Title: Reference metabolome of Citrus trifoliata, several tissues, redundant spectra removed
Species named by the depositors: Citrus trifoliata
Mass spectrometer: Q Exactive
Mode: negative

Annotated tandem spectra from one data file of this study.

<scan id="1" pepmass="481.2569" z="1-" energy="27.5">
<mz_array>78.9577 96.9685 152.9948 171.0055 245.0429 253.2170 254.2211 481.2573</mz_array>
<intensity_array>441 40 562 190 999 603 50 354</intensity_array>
<ion>"" "" "" "" "C6H14O8P-" "C16H29O2-" "" "precursor"</ion>
</scan>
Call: [M-H]- of LPG 16:1, C22H43O9P (rule-based lipid annotation).

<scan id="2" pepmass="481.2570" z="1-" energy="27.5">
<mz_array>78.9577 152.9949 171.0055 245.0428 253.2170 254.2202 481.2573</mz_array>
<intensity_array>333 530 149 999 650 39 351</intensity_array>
<ion>"" "" "" "C6H14O8P-" "C16H29O2-" "" "precursor"</ion>
</scan>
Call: Fragments are those of a lysophosphatidylglycerol. Mass fits LPG 16:1, C22H43O9P, as [M-H]-.

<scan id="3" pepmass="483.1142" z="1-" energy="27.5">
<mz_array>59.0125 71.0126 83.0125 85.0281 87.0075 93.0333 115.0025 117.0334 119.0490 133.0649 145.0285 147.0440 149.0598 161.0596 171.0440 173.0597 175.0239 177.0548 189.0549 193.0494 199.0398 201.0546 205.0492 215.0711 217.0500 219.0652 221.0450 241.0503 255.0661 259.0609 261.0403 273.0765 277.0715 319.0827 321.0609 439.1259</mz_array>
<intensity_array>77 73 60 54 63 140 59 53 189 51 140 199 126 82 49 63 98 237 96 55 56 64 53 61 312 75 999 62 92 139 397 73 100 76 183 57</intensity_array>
<ion>"" "" "" "" "" "" "" "" "" "" "" "" "" "" "" "" "" "" "" "" "C12H7O3-" "" "" "C13H11O3-" "C12H9O4-" "" "C11H9O5-" "C14H9O4-" "C15H11O4-" "C14H11O5-" "C13H9O6-" "C15H13O5-" "C14H13O6-" "C16H15O7-" "" "C20H23O11-"</ion>
</scan>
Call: C21H23O13-; most likely C21H24O13 as [M-H]-. No structure assigned. (p = 0.99)

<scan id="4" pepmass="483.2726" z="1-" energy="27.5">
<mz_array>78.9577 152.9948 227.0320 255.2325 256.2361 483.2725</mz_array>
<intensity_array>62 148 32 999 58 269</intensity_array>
<ion>"" "" "" "C16H31O2-" "" "precursor"</ion>
</scan>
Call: lysophosphatidylglycerol; LPG 16:0; C22H45O9P; [M-H]-.

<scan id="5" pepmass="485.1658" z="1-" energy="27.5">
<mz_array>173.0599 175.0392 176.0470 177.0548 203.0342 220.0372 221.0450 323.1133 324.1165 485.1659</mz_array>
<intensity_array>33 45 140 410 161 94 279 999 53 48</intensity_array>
<ion>"" "" "" "" "" "" "C11H9O5-" "C16H19O7-" "" "precursor"</ion>
</scan>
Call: C22H29O12-; most likely C22H30O12 as [M-H]-. No structure assigned. (p = 0.99)

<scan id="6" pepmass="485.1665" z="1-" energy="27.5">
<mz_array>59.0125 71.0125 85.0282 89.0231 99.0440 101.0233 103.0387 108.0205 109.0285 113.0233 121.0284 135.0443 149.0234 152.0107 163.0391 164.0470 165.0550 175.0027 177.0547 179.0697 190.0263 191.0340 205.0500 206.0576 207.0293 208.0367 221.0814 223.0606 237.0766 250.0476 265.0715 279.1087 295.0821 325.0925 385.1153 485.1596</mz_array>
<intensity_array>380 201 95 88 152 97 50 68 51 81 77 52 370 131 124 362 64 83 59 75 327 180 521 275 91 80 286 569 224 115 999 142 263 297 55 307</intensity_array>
<ion>"" "" "" "" "" "" "" "" "" "" "" "" "" "" "" "" "C9H9O3-" "" "" "" "" "" "C11H9O4-" "" "C10H7O5-" "" "C12H13O4-" "C11H11O5-" "C12H13O5-" "" "C13H13O6-" "C11H19O8-" "C14H15O7-" "C15H17O8-" "C17H21O10-" ""</ion>
</scan>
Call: C22H29O12-; most likely C22H30O12 as [M-H]-. No structure assigned. (p = 0.99)

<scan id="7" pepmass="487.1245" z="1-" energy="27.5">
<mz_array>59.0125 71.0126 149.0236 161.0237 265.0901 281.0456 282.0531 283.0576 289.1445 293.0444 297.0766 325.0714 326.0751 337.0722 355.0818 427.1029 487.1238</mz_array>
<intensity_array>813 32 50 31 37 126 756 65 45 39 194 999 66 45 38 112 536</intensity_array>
<ion>"" "" "" "" "" "C16H9O5-" "C16H10O5-•" "" "" "" "C17H13O5-" "C18H13O6-" "" "C19H13O6-" "" "C22H19O9-" "precursor"</ion>
</scan>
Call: Composition C24H23O11-; not identified further. (p = 1.00)

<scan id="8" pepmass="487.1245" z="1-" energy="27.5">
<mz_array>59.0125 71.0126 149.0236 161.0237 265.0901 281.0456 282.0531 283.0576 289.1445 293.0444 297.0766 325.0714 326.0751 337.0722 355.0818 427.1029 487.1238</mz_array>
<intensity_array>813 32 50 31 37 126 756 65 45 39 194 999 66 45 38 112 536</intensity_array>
<ion>"" "" "" "" "" "C16H9O5-" "C16H10O5-•" "" "" "" "C17H13O5-" "C18H13O6-" "" "C19H13O6-" "" "C22H19O9-" "precursor"</ion>
</scan>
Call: Composition C24H23O11-; not identified further. (p = 1.00)

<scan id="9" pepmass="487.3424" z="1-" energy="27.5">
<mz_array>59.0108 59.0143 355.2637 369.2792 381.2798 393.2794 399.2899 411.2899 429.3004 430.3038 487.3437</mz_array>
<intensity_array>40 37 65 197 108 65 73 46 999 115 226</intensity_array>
<ion>"" "" "C24H35O2-" "" "C26H37O2-" "C27H37O2-" "C26H39O3-" "C27H39O3-" "C27H41O4-" "" "precursor"</ion>
</scan>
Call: C30H47O5-; most likely C30H48O5 as [M-H]-. No structure assigned. (p = 0.92)

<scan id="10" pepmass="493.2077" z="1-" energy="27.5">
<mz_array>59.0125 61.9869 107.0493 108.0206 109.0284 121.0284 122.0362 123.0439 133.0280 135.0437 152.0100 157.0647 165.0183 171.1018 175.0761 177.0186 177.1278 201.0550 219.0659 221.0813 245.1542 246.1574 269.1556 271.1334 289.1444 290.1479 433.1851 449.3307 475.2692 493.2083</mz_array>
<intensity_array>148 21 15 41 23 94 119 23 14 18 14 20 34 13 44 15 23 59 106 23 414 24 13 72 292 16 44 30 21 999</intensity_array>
<ion>"" "" "" "" "" "" "" "" "" "" "" "" "" "" "C11H11O2-" "" "C12H17O-" "C12H9O3-" "C12H11O4-" "C12H13O4-" "C16H21O2-" "" "" "C17H19O3-" "C17H21O4-" "" "" "" "" "precursor"</ion>
</scan>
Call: Composition C25H33O10-; not identified further. (p = 0.94)

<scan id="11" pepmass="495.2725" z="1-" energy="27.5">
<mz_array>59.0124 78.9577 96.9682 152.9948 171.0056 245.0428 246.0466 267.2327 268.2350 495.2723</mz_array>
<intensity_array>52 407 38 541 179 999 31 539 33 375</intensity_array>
<ion>"" "" "" "" "" "C6H14O8P-" "" "C17H31O2-" "" "precursor"</ion>
</scan>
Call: Fragments are those of a lysophosphatidylglycerol. Mass fits LPG 17:1, C23H45O9P, as [M-H]-.

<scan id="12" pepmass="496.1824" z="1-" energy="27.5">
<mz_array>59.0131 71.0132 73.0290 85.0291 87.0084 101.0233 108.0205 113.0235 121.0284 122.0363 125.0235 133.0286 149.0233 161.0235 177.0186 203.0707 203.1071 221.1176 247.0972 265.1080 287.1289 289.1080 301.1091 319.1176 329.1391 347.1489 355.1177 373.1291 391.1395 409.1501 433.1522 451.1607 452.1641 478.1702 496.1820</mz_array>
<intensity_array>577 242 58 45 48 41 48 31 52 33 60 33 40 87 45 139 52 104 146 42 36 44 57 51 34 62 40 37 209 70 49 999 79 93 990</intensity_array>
<ion>"C2H3O2-" "C3H3O2-" "C3H5O2-" "C4H5O2-" "C3H3O3-" "" "" "" "" "" "" "" "" "" "" "C12H11O3-" "C13H15O2-" "C13H17O3-" "C14H15O4-" "C14H17O5-" "" "C16H17O5-" "C17H17O5-" "" "" "" "" "" "C20H23O8-" "C20H25O9-" "C22H25O9-" "C22H27O10-" "" "" "precursor"</ion>
</scan>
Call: C23H30NO11-; most likely C23H31NO11 as [M-H]-. No structure assigned. (p = 0.93)
